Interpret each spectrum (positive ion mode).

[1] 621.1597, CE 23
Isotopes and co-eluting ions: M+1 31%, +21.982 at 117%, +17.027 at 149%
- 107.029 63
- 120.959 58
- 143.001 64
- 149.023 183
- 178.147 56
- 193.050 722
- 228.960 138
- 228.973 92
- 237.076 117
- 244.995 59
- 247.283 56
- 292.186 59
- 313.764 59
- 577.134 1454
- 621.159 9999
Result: Level 4: C23H31FN4O13P+. RT 2.9 min.
Peak formulas, by exact mass: 107.029: C7H4F+; 292.186: C12H26N3O5+; 577.134: C21H27FN4O12P+ (loss of C2H4O); 621.159: C23H31FN4O13P+ precursor

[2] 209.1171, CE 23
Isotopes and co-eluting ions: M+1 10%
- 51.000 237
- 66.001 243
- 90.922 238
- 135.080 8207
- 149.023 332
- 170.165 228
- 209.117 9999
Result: Ion formula C12H17O3+; adduct and structure open. Estimated probability 0.96. RT 3.4 min.
Peak formulas, by exact mass: 135.080: C9H11O+ (loss of C3H6O2); 209.117: C12H17O3+ precursor

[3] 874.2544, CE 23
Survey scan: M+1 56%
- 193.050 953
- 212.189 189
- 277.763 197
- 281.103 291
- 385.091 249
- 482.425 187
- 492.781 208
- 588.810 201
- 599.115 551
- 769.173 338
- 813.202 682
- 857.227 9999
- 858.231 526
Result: No annotation. RT 2.6 min.

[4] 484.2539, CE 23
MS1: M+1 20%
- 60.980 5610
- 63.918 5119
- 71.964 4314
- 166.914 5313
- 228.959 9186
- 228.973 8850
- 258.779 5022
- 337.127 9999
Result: Unassigned. RT 2.8 min.

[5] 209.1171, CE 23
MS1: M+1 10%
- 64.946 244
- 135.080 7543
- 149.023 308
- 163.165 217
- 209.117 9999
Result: Ion formula C12H17O3+; adduct and structure open. Estimated probability 0.97. RT 3.2 min.
Peak formulas, by exact mass: 135.080: C9H11O+ (loss of C3H6O2); 209.117: C12H17O3+ precursor

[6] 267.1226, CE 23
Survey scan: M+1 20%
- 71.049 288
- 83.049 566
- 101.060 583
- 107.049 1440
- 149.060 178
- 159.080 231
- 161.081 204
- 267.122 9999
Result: Ion formula C14H19O5+; adduct and structure open. Estimated probability 0.99. RT 2.3 min.
Peak formulas, by exact mass: 71.049: C4H7O+; 83.049: C5H7O+; 101.060: C5H9O2+; 107.049: C7H7O+; 149.060: C9H9O2+; 159.080: C11H11O+; 161.081: C7H13O4+; 267.122: C14H19O5+ precursor

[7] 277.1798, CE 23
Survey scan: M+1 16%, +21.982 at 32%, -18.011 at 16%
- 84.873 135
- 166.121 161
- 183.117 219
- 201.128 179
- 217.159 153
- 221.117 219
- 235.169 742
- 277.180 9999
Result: Ion formula C17H25O3+; adduct and structure open. Estimated probability 0.98. RT 2.8 min.
Peak formulas, by exact mass: 183.117: C14H15+ (loss of C3H10O3); 201.128: C14H17O+ (loss of C3H8O2); 217.159: C15H21O+ (loss of C2H4O2); 221.117: C13H17O3+ (loss of C4H8); 235.169: C15H23O2+ (loss of C2H2O); 277.180: C17H25O3+ precursor

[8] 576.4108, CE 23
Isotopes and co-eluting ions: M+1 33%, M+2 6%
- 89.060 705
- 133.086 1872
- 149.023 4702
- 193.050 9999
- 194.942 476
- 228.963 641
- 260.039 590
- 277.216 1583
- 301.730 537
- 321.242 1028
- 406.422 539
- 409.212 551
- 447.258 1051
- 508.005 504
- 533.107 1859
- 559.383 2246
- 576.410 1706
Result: Ion C30H58NO9+, likely [M+NH4]+ of C30H54O9; structure open. Class: Benzene and substituted derivatives. Estimated probability 0.97. RT 3.4 min.
Ranked candidates for C30H54O9 [M+NH4]+: Anapoe-X-114, CC(C)(C)CC(C)(C)c1ccc(OCCOCCOCCOCCOCCOCCOCCOCCO)cc1 48%; CCCCCCCCc1ccc(OCCOCCOCCOCCOCCOCCOCCOCCO)cc1 4%; not listed 48%
Peak formulas, by exact mass: 89.060: C4H9O2+; 133.086: C6H13O3+; 149.023: C8H5O3+; 193.050: C10H9O4+; 277.216: C18H29O2+; 447.258: C22H39O9+; 559.383: C30H55O9+ (loss of NH3); 576.410: C30H58NO9+ precursor

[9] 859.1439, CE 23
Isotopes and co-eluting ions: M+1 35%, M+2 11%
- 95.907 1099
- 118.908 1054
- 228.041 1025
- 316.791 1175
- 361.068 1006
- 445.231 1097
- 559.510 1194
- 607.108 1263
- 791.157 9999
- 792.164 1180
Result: Unknown. RT 3.6 min.

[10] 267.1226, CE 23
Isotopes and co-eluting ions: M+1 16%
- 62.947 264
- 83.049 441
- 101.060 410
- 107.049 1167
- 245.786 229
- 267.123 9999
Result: Ion formula C14H19O5+; adduct and structure open. Estimated probability 0.94. RT 3.1 min.
Ranked candidates for C14H18O5 [M+H]+: Methyl 4,6-O-benzylidene-3-deoxy-a-glucopyranoside, COC1OC2COC(c3ccccc3)OC2CC1O 25%; not listed 75%
Peak formulas, by exact mass: 83.049: C5H7O+; 101.060: C5H9O2+; 107.049: C7H7O+; 267.123: C14H19O5+ precursor

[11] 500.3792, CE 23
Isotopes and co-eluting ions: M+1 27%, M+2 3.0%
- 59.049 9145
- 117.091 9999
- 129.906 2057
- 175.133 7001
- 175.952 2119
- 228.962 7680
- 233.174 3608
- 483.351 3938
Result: C24H50O9, seen as [M+NH4]+; assigned to PPG (8), CC(O)COC(C)COC(C)COC(C)COC(C)COC(C)COC(C)COC(C)CO. Class: Organooxygen compounds. Estimated probability 0.90. RT 2.3 min.
Ranked candidates for C24H50O9 [M+NH4]+: PPG (8), CC(O)COC(C)COC(C)COC(C)COC(C)COC(C)COC(C)COC(C)CO 90%; not listed 10%
Peak formulas, by exact mass: 59.049: C3H7O+; 117.091: C6H13O2+; 175.133: C9H19O3+; 233.174: C12H25O4+; 483.351: C24H51O9+ (loss of NH3)

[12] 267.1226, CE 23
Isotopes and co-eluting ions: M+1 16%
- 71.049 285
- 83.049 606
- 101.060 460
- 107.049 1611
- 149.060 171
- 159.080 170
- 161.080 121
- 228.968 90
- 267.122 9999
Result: Ion formula C14H19O5+; adduct and structure open. Estimated probability 0.99. RT 2.7 min.
Peak formulas, by exact mass: 71.049: C4H7O+; 83.049: C5H7O+; 101.060: C5H9O2+; 107.049: C7H7O+; 149.060: C9H9O2+; 159.080: C11H11O+; 161.080: C7H13O4+; 267.122: C14H19O5+ precursor

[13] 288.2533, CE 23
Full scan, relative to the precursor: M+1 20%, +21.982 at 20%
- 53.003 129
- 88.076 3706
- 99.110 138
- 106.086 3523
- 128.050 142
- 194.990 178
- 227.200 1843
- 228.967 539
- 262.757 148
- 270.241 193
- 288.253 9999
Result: Lauryl diethanolamide, CCCCCCCCCCCC(=O)N(CCO)CCO or a close isomer (C16H33NO3, [M+H]+). Class: Fatty Acyls. Estimated probability 0.98. RT 2.8 min.
Ranked candidates for C16H33NO3 [M+H]+: Lauryl diethanolamide, CCCCCCCCCCCC(=O)N(CCO)CCO 16%; not listed 84%
Peak formulas, by exact mass: 88.076: C4H10NO+; 106.086: C4H12NO2+; 227.200: C14H27O2+ (loss of C2H7NO); 288.253: C16H34NO3+ precursor

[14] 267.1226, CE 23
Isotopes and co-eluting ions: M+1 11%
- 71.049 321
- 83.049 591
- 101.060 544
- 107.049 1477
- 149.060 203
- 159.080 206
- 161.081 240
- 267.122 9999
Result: Ion formula C14H19O5+; adduct and structure open. Estimated probability 0.99. RT 2.5 min.
Peak formulas, by exact mass: 71.049: C4H7O+; 83.049: C5H7O+; 101.060: C5H9O2+; 107.049: C7H7O+; 149.060: C9H9O2+; 159.080: C11H11O+; 161.081: C7H13O4+; 267.122: C14H19O5+ precursor

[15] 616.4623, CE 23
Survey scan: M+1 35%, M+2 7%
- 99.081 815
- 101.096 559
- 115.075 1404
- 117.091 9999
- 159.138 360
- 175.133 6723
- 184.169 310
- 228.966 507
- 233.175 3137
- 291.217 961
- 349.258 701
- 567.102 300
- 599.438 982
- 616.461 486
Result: PPG (10), CC(O)COC(C)COC(C)COC(C)COC(C)COC(C)COC(C)COC(C)COC(C)COC(C)CO or a close isomer (C30H62O11, [M+NH4]+). Class: Organooxygen compounds. Estimated probability 0.94. RT 2.4 min.
Ranked candidates for C30H62O11 [M+NH4]+: PPG (10), CC(O)COC(C)COC(C)COC(C)COC(C)COC(C)COC(C)COC(C)COC(C)COC(C)CO 48%; CC(O)COC(C)COC(C)COC(C)COC(C)COCC(C)OCC(C)OCC(C)OCC(C)OCC(C)O 10%; not listed 42%
Peak formulas, by exact mass: 99.081: C6H11O+; 101.096: C6H13O+; 115.075: C6H11O2+; 117.091: C6H13O2+; 175.133: C9H19O3+; 233.175: C12H25O4+; 291.217: C15H31O5+; 599.438: C30H63O11+ (loss of NH3); 616.461: C30H66NO11+ precursor

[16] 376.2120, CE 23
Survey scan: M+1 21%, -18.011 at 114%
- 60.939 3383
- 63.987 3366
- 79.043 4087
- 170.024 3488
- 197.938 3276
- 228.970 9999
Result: Unassigned. RT 3.3 min.

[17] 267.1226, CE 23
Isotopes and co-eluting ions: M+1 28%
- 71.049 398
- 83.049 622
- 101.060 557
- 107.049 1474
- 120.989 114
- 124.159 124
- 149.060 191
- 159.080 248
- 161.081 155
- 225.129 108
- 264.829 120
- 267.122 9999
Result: Ion formula C14H19O5+; adduct and structure open. Estimated probability 0.99. RT 2.9 min.
Peak formulas, by exact mass: 71.049: C4H7O+; 83.049: C5H7O+; 101.060: C5H9O2+; 107.049: C7H7O+; 149.060: C9H9O2+; 159.080: C11H11O+; 161.081: C7H13O4+; 267.122: C14H19O5+ precursor

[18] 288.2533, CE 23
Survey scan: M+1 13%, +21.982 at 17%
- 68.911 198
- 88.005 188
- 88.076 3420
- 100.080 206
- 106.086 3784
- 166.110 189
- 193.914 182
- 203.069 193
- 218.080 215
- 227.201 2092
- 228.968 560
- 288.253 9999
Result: Lauryl diethanolamide, CCCCCCCCCCCC(=O)N(CCO)CCO or a close isomer (C16H33NO3, [M+H]+). Class: Fatty Acyls. Estimated probability 0.97. RT 2.9 min.
Ranked candidates for C16H33NO3 [M+H]+: Lauryl diethanolamide, CCCCCCCCCCCC(=O)N(CCO)CCO 16%; not listed 84%
Peak formulas, by exact mass: 88.076: C4H10NO+; 106.086: C4H12NO2+; 227.201: C14H27O2+ (loss of C2H7NO); 288.253: C16H34NO3+ precursor

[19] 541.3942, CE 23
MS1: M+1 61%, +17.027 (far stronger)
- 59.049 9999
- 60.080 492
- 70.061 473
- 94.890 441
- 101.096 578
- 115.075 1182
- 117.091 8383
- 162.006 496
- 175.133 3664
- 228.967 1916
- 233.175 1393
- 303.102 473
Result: Tentative: PPG (9) (C27H56O10, [M+H]+), CC(O)COC(C)COC(C)COC(C)COC(C)COC(C)COC(C)COC(C)COC(C)CO, or a close isomer. Class: Organic oxygen compounds / Organooxygen compounds. RT 2.4 min.
Peak formulas, by exact mass: 59.049: C3H7O+; 101.096: C6H13O+; 115.075: C6H11O2+; 117.091: C6H13O2+; 175.133: C9H19O3+; 233.175: C12H25O4+

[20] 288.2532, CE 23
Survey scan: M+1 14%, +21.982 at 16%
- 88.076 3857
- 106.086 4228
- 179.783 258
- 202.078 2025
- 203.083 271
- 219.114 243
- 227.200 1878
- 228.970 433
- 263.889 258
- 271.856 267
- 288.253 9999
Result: Lauryl diethanolamide, CCCCCCCCCCCC(=O)N(CCO)CCO or a close isomer (C16H33NO3, [M+H]+). Class: Fatty Acyls. Estimated probability 0.95. RT 3.1 min.
Ranked candidates for C16H33NO3 [M+H]+: Lauryl diethanolamide, CCCCCCCCCCCC(=O)N(CCO)CCO 15%; not listed 85%
Peak formulas, by exact mass: 88.076: C4H10NO+; 106.086: C4H12NO2+; 227.200: C14H27O2+ (loss of C2H7NO); 288.253: C16H34NO3+ precursor

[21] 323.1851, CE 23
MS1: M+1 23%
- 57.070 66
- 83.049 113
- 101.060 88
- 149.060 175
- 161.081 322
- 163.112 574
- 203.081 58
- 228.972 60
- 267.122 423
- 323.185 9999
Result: Tentative composition C18H27O5+. Estimated probability 0.60. RT 2.4 min.
Peak formulas, by exact mass: 57.070: C4H9+; 83.049: C5H7O+; 101.060: C5H9O2+; 149.060: C9H9O2+; 161.081: C7H13O4+; 163.112: C11H15O+; 267.122: C14H19O5+ (loss of C4H8); 323.185: C18H27O5+ precursor

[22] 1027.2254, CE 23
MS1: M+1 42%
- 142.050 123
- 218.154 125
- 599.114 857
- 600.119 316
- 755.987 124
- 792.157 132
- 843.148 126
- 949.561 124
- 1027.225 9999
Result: Unknown. RT 2.9 min.

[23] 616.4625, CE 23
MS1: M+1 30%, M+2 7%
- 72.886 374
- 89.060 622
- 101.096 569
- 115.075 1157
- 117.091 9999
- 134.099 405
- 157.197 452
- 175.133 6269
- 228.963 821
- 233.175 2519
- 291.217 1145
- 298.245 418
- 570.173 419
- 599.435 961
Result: PPG (10), CC(O)COC(C)COC(C)COC(C)COC(C)COC(C)COC(C)COC(C)COC(C)COC(C)CO or a close isomer (C30H62O11, [M+NH4]+). Class: Organooxygen compounds. Estimated probability 0.92. RT 2.6 min.
Ranked candidates for C30H62O11 [M+NH4]+: PPG (10), CC(O)COC(C)COC(C)COC(C)COC(C)COC(C)COC(C)COC(C)COC(C)COC(C)CO 47%; CC(O)COC(C)COC(C)COC(C)COC(C)COCC(C)OCC(C)OCC(C)OCC(C)OCC(C)O 10%; not listed 43%
Peak formulas, by exact mass: 89.060: C4H9O2+; 101.096: C6H13O+; 115.075: C6H11O2+; 117.091: C6H13O2+; 175.133: C9H19O3+; 233.175: C12H25O4+; 291.217: C15H31O5+; 599.435: C30H63O11+ (loss of NH3)

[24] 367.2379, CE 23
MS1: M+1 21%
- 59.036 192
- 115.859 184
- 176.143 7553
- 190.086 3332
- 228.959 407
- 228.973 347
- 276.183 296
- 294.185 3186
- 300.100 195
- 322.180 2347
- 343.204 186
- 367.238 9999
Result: [M+H]+, C23H30N2O2, CCC(Cc1ccccc1)(C(=O)c1ccc(N2CCOCC2)cc1)N(C)C, 2-Benzyl-2-dimethylamino-1-(4-morpholinophenyl)-1-butanone [level 2]. RT 2.6 min.
Peak formulas, by exact mass: 176.143: C12H18N+; 190.086: C11H12NO2+; 294.185: C20H24NO+ (loss of C3H7NO); 322.180: C21H24NO2+ (loss of C2H7N); 367.238: C23H31N2O2+ precursor

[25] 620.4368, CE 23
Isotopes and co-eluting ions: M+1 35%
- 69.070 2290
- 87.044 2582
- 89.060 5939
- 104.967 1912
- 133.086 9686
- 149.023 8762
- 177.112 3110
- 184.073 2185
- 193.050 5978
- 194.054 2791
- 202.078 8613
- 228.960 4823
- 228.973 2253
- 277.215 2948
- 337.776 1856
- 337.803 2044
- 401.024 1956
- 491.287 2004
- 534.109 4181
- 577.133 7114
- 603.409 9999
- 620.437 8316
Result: Ion C32H62NO10+, likely [M+NH4]+ of C32H58O10; structure open. Class: Benzene and substituted derivatives. Estimated probability 0.93. RT 3.4 min.
Ranked candidates for C32H58O10 [M+NH4]+: Igepal CA, CC(C)(C)CC(C)(C)c1ccc(OCCOCCOCCOCCOCCOCCOCCOCCOCCO)cc1 49%; CCCCCCCCc1ccc(OCCOCCOCCOCCOCCOCCOCCOCCOCCO)cc1 13%; not listed 38%
Peak formulas, by exact mass: 69.070: C5H9+; 87.044: C4H7O2+; 89.060: C4H9O2+; 133.086: C6H13O3+; 149.023: C8H5O3+; 177.112: C8H17O4+; 184.073: C9H12O4+•; 193.050: C10H9O4+; 202.078: C16H10+•; 277.215: C18H29O2+; 603.409: C32H59O10+ (loss of NH3); 620.437: C32H62NO10+ precursor

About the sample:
Organism: Homo sapiens
Acquired on: Thermo Orbitrap Exploris 240
Study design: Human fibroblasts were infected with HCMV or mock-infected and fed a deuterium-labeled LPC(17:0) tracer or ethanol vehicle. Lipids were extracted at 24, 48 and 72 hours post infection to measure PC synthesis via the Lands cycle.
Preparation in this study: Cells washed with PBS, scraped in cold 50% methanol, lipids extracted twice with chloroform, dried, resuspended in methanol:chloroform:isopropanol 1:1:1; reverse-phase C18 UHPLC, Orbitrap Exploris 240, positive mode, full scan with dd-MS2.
Material: cultured fibroblast cells
Treatment: mock infection
Time: 72 hours post infection
Strain: HFF-hTERT fibroblasts
Title: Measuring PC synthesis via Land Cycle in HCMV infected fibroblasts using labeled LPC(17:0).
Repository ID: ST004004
